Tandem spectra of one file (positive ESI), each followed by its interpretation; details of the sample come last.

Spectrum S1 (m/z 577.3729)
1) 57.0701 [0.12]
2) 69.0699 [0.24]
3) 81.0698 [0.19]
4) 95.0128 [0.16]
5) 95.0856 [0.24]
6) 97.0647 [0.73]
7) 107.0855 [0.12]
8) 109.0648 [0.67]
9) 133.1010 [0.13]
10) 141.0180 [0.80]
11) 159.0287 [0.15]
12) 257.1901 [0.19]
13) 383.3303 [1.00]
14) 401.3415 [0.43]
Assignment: Likely formula C33H52O8 ([M+H]+, ion C33H53O8+). Estimated probability 0.93. tR 7.1 min.
Fragment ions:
- 57.0701 C4H9+
- 69.0699 C5H9+
- 81.0698 C6H9+
- 95.0128 C5H3O2+
- 95.0856 C7H11+
- 97.0647 C6H9O+
- 107.0855 C8H11+
- 109.0648 C7H9O+
- 133.1010 C10H13+
- 141.0180 C6H5O4+
- 159.0287 C6H7O5+
- 257.1901 C18H25O+
- 383.3303 C27H43O+ loss of C6H10O7
- 401.3415 C27H45O2+ loss of C6H8O6

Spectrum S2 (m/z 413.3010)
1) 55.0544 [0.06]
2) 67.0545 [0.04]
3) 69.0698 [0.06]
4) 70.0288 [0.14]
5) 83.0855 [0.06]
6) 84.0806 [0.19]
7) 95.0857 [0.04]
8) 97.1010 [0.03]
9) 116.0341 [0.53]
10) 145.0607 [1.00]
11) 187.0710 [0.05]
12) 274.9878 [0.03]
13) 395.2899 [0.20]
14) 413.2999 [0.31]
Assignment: Ion formula C22H41N2O5+; adduct and structure open. Class: Carboxylic acids and derivatives. Estimated probability 0.99. tR 7.5 min.
Fragment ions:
- 55.0544 C4H7+
- 67.0545 C5H7+
- 69.0698 C5H9+
- 70.0288 C3H4NO+
- 83.0855 C6H11+
- 84.0806 C5H10N+
- 95.0857 C7H11+
- 116.0341 C4H6NO3+
- 145.0607 C5H9N2O3+
- 187.0710 C7H11N2O4+
- 395.2899 C22H39N2O4+ loss of H2O
- 413.2999 C22H41N2O5+ (precursor)

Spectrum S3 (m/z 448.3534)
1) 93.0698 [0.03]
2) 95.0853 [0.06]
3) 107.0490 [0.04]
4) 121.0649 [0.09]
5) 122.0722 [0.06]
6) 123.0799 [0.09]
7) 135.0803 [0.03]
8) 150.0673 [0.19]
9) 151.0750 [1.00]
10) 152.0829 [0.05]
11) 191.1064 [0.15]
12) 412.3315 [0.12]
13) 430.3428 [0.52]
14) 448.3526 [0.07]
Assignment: Ion C26H46N3O3+; neutral C26H45N3O3, RDBE 6; structure open. tR 8.2 min.
Fragment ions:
- 95.0853 C7H11+
- 121.0649 C8H9O+
- 123.0799 C8H11O+
- 150.0673 C9H10O2+•
- 151.0750 C9H11O2+
- 191.1064 C12H15O2+
- 412.3315 C26H42N3O+ loss of 2 H2O
- 430.3428 C26H44N3O2+ loss of H2O
- 448.3526 C26H46N3O3+ (precursor)

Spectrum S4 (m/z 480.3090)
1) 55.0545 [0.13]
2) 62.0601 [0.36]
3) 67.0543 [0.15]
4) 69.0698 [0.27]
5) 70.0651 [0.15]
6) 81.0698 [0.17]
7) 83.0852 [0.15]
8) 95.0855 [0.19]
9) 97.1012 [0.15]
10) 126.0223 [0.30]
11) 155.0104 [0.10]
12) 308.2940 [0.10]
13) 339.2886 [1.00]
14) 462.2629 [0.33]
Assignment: [M+H]+ of LPE 18:1, C23H46NO7P (rule-based lipid annotation). tR 7.6 min.
Fragment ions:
- 55.0545 C4H7+
- 62.0601 C2H8NO+
- 67.0543 C5H7+
- 69.0698 C5H9+
- 70.0651 C4H8N+
- 81.0698 C6H9+
- 83.0852 C6H11+
- 95.0855 C7H11+
- 97.1012 C7H13+
- 155.0104 C3H8O5P+
- 308.2940 C20H38NO+ loss of C3H9O6P
- 339.2886 C21H39O3+ loss of C2H8NO4P

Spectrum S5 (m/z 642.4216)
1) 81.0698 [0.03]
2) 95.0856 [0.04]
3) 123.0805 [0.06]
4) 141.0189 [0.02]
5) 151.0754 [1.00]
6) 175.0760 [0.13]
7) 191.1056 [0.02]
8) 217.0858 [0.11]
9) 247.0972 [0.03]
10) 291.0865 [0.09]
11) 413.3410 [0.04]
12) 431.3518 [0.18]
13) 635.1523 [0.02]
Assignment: Likely formula C34H56O10 ([M+NH4]+, ion C34H60NO10+). Estimated probability 0.94. tR 7.2 min.
Fragment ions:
- 95.0856 C7H11+
- 123.0805 C8H11O+
- 151.0754 C9H11O2+
- 175.0760 C11H11O2+
- 217.0858 C13H13O3+
- 291.0865 C15H15O6+
- 431.3518 C28H47O3+

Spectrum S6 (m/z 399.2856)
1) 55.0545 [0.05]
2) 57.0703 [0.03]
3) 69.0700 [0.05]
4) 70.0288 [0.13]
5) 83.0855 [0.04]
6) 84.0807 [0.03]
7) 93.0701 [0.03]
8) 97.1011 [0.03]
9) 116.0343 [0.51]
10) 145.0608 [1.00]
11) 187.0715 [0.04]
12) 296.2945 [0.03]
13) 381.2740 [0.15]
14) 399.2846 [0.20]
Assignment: Ion formula C21H39N2O5+; adduct and structure open. Class: Carboxylic acids and derivatives. Estimated probability 0.92. tR 7.2 min.
Fragment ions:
- 55.0545 C4H7+
- 69.0700 C5H9+
- 70.0288 C3H4NO+
- 83.0855 C6H11+
- 116.0343 C4H6NO3+
- 145.0608 C5H9N2O3+
- 381.2740 C21H37N2O4+ loss of H2O
- 399.2846 C21H39N2O5+ (precursor)

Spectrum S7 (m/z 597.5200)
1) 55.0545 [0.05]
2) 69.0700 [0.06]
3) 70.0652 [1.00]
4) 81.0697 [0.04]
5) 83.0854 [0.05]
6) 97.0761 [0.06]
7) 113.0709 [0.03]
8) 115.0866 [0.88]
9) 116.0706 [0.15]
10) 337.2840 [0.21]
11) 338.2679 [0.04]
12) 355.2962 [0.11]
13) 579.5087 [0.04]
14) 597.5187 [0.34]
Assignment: Likely formula C35H68N2O5 ([M+H]+, ion C35H69N2O5+). Estimated probability 0.95. tR 8.2 min.
Fragment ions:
- 55.0545 C4H7+
- 69.0700 C5H9+
- 70.0652 C4H8N+
- 83.0854 C6H11+
- 97.0761 C5H9N2+
- 115.0866 C5H11N2O+
- 116.0706 C5H10NO2+
- 337.2840 C20H37N2O2+
- 355.2962 C20H39N2O3+
- 579.5087 C35H67N2O4+ loss of H2O
- 597.5187 C35H69N2O5+ (precursor)
Structure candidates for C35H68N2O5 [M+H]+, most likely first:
- CCCCCCCCCCCCCCCC(=O)OC(CCCCCCCCCCC)CC(=O)NC(CCCN)C(=O)O (in silico) 17%
- CCCCCCCCCCCCCCCC(=O)OC(CCCCCC)CCCCCCC(=O)NC(CCCN)C(=O)O 13%
- other 70%

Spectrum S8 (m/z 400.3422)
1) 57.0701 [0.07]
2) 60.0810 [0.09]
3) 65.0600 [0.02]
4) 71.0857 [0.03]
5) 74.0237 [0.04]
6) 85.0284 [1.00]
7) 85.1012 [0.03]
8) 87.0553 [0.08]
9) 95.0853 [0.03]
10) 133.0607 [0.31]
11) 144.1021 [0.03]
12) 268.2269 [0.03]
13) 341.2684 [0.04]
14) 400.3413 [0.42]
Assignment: [M+H]+ of CAR 16:0, C23H45NO4 (rule-based lipid annotation). The spectrum gives chain length, not branching or attachment site. tR 7.0 min.
Fragment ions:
- 57.0701 C4H9+
- 60.0810 C3H10N+
- 74.0237 C2H4NO2+
- 85.0284 C4H5O2+
- 341.2684 C20H37O4+ loss of C3H9N
- 400.3413 C23H46NO4+ (precursor)

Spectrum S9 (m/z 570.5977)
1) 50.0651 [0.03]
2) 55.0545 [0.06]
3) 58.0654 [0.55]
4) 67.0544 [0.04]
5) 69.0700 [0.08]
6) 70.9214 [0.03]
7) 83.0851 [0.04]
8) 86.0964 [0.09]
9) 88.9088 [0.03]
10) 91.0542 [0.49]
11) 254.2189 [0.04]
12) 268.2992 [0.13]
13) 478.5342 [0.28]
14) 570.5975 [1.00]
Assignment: Ion formula C40H76N+; adduct and structure open. Estimated probability 1.00. tR 8.5 min.
Fragment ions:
- 55.0545 C4H7+
- 58.0654 C3H8N+
- 67.0544 C5H7+
- 69.0700 C5H9+
- 83.0851 C6H11+
- 86.0964 C5H12N+
- 91.0542 C7H7+
- 268.2992 C18H38N+
- 478.5342 C33H68N+ loss of C7H8
- 570.5975 C40H76N+ (precursor)

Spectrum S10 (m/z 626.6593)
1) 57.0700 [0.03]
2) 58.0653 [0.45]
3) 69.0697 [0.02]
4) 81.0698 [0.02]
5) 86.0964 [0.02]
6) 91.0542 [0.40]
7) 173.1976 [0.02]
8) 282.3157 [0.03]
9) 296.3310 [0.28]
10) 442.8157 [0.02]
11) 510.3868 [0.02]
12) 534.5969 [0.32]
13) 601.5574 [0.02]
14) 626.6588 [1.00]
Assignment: Ion formula C44H84N+; adduct and structure open. Estimated probability 0.93. tR 8.9 min.
Fragment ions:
- 57.0700 C4H9+
- 58.0653 C3H8N+
- 69.0697 C5H9+
- 91.0542 C7H7+
- 282.3157 C19H40N+
- 296.3310 C20H42N+
- 534.5969 C37H76N+ loss of C7H8
- 626.6588 C44H84N+ (precursor)

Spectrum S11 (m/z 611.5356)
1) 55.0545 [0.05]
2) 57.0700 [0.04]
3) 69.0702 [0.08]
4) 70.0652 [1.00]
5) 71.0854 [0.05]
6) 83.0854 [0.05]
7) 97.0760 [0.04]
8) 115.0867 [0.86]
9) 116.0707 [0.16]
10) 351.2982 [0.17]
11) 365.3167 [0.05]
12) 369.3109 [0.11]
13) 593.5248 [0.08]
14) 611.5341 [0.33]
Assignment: Likely formula C36H70N2O5 ([M+H]+, ion C36H71N2O5+). Estimated probability 0.94. tR 8.3 min.
Fragment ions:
- 55.0545 C4H7+
- 57.0700 C4H9+
- 69.0702 C5H9+
- 70.0652 C4H8N+
- 71.0854 C5H11+
- 83.0854 C6H11+
- 97.0760 C5H9N2+
- 115.0867 C5H11N2O+
- 116.0707 C5H10NO2+
- 365.3167 C22H41N2O2+
- 369.3109 C21H41N2O3+
- 593.5248 C36H69N2O4+ loss of H2O
- 611.5341 C36H71N2O5+ (precursor)
Structure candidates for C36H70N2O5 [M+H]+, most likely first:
- CCCCCCCCCCCCCC(CC(=O)NC(CCCN)C(=O)O)OC(=O)CCCCCCCCCCCC(C)C (in silico) 8%
- CC(C)CCCCCCCCCCCC(=O)OC(CCCCCCCCCCC(C)C)CC(=O)NC(CCCN)C(=O)O (in silico) 3%
- other 89%

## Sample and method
Species: Mus musculus
Instrument: Q Exactive
Study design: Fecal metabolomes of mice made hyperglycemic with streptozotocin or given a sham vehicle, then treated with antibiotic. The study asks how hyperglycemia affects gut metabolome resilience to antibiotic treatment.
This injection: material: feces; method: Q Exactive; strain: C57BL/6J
Study: Hyperglycemic Gut Antibiotic Resilience
Tags: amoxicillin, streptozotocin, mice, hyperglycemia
